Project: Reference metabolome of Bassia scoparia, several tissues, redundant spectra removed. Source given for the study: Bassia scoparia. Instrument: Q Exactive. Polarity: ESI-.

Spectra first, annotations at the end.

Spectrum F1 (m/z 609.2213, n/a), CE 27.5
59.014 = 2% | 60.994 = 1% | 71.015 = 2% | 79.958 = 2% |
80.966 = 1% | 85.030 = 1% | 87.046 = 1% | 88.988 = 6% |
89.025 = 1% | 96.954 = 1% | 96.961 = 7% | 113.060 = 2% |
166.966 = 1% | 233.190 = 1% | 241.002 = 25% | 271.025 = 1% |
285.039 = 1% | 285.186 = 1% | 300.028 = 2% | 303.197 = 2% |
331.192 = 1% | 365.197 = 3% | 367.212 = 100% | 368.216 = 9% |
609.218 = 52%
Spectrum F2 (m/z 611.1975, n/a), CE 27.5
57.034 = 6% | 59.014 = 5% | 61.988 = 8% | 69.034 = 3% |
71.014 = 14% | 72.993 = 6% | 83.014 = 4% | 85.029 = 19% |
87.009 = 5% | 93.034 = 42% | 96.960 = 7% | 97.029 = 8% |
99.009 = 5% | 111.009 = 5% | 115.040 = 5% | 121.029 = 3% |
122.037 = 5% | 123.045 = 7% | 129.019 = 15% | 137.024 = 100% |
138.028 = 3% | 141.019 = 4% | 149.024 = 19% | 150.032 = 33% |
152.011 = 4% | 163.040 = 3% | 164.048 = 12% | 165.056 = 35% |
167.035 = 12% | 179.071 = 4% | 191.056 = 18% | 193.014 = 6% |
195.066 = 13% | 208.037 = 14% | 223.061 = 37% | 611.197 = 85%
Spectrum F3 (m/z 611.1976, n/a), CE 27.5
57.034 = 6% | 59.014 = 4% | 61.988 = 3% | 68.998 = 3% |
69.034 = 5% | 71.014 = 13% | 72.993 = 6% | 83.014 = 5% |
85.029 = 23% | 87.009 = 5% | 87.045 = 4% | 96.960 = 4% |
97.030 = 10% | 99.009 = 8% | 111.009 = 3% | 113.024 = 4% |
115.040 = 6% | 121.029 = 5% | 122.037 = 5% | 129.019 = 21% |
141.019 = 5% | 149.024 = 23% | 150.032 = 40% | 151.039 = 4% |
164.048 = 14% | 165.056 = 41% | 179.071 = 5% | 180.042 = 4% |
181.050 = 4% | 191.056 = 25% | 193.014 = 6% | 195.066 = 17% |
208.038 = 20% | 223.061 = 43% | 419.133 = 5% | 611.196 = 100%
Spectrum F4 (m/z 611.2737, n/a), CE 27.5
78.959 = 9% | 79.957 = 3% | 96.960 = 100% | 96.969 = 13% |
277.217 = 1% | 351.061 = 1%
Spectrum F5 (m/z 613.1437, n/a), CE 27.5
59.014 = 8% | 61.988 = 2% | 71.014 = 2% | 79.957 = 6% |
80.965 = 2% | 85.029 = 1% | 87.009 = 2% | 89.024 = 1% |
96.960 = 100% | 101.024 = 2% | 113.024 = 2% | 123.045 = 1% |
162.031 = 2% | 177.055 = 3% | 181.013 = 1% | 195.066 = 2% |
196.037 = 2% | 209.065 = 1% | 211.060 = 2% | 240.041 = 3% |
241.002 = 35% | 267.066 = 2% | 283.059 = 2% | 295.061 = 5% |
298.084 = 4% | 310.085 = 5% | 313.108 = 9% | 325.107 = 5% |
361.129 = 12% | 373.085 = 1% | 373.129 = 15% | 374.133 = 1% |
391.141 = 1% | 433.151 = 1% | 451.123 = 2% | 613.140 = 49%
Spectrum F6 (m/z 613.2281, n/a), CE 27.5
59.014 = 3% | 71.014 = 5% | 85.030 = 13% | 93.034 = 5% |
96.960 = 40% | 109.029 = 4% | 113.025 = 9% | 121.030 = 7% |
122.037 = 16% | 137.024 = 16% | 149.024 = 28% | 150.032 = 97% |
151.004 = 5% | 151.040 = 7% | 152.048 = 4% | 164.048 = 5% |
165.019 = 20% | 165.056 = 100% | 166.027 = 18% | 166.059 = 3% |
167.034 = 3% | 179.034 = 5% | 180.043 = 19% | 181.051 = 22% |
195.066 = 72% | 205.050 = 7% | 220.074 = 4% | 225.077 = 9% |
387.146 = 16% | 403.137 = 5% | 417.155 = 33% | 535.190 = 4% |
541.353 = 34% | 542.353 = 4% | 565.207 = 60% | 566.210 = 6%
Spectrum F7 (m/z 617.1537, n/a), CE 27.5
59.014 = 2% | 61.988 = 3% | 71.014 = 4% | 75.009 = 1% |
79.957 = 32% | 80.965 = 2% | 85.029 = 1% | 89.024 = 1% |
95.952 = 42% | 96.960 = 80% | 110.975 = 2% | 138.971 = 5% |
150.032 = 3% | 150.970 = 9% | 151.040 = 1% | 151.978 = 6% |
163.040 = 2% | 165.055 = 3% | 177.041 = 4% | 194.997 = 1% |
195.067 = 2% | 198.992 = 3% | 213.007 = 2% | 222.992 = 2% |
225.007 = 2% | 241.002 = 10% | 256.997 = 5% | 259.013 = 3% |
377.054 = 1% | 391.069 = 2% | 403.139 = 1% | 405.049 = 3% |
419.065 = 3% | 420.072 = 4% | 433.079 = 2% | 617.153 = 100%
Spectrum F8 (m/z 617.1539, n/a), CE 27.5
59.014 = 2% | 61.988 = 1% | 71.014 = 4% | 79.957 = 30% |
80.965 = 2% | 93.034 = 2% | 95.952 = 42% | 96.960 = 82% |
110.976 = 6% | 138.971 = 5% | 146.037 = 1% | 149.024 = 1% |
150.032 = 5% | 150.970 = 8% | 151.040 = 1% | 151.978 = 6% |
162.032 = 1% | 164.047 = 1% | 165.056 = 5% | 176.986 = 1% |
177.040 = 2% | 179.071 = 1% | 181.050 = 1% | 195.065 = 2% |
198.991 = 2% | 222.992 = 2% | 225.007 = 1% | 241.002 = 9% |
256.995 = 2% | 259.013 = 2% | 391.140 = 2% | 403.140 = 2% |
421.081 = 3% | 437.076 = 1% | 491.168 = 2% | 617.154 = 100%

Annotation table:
F1 (609.2213): No confident match or formula.
F2 (611.1975): Ion C28H35O15-, likely [M-H]- of C28H36O15; structure open.
Assigned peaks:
- 611.197: C28H35O15- (precursor)
- 223.061: C11H11O5-
- 208.037: C10H8O5-•
- 195.066: C10H11O4-
- 191.056: C7H11O6-
- 179.071: C10H11O3-
- 167.035: C8H7O4-
- 165.056: C9H9O3-
- 164.048: C9H8O3-•
- 150.032: C8H6O3-•
- 149.024: C8H5O3-
- 141.019: C6H5O4-
- 137.024: C7H5O3-
- 129.019: C5H5O4-
- 123.045: C7H7O2-
- 115.040: C5H7O3-
- 111.009: C5H3O3-
- 99.009: C4H3O3-
- 97.029: C5H5O2-
- 93.034: C6H5O-
- 87.009: C3H3O3-
- 85.029: C4H5O2-
- 72.993: C2HO3-
- 71.014: C3H3O2-
- 59.014: C2H3O2-
- 57.034: C3H5O-
F3 (611.1976): Ion C28H35O15-, likely [M-H]- of C28H36O15; structure open.
Assigned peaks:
- 611.196: C28H35O15- (precursor)
- 223.061: C11H11O5-
- 208.038: C10H8O5-•
- 195.066: C10H11O4-
- 193.014: C9H5O5-
- 191.056: C7H11O6-
- 179.071: C10H11O3-
- 165.056: C9H9O3-
- 164.048: C9H8O3-•
- 150.032: C8H6O3-•
- 149.024: C8H5O3-
- 141.019: C6H5O4-
- 129.019: C5H5O4-
- 122.037: C7H6O2-•
- 121.029: C7H5O2-
- 115.040: C5H7O3-
- 113.024: C5H5O3-
- 111.009: C5H3O3-
- 99.009: C4H3O3-
- 97.030: C5H5O2-
- 87.045: C4H7O2-
- 87.009: C3H3O3-
- 85.029: C4H5O2-
- 83.014: C4H3O2-
- 72.993: C2HO3-
- 71.014: C3H3O2-
- 69.034: C4H5O-
- 68.998: C3HO2-
- 59.014: C2H3O2-
- 57.034: C3H5O-
F4 (611.2737): Unknown.
F5 (613.1437): No annotation.
F6 (613.2281): The ion is C32H37O12-. Class: Furanoid lignans.
Assigned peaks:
- 565.207: C31H33O10- loss of CH4O2
- 417.155: C22H25O8- loss of C10H12O4
- 387.146: C21H23O7-
- 225.077: C11H13O5-
- 195.066: C10H11O4-
- 181.051: C9H9O4-
- 180.043: C9H8O4-•
- 179.034: C9H7O4-
- 166.027: C8H6O4-•
- 165.056: C9H9O3-
- 165.019: C8H5O4-
- 151.040: C8H7O3-
- 150.032: C8H6O3-•
- 149.024: C8H5O3-
- 137.024: C7H5O3-
- 122.037: C7H6O2-•
- 121.030: C7H5O2-
- 113.025: C5H5O3-
- 93.034: C6H5O-
- 85.030: C4H5O2-
- 71.014: C3H3O2-
F7 (617.1537): Not annotated.
F8 (617.1539): Not annotated.
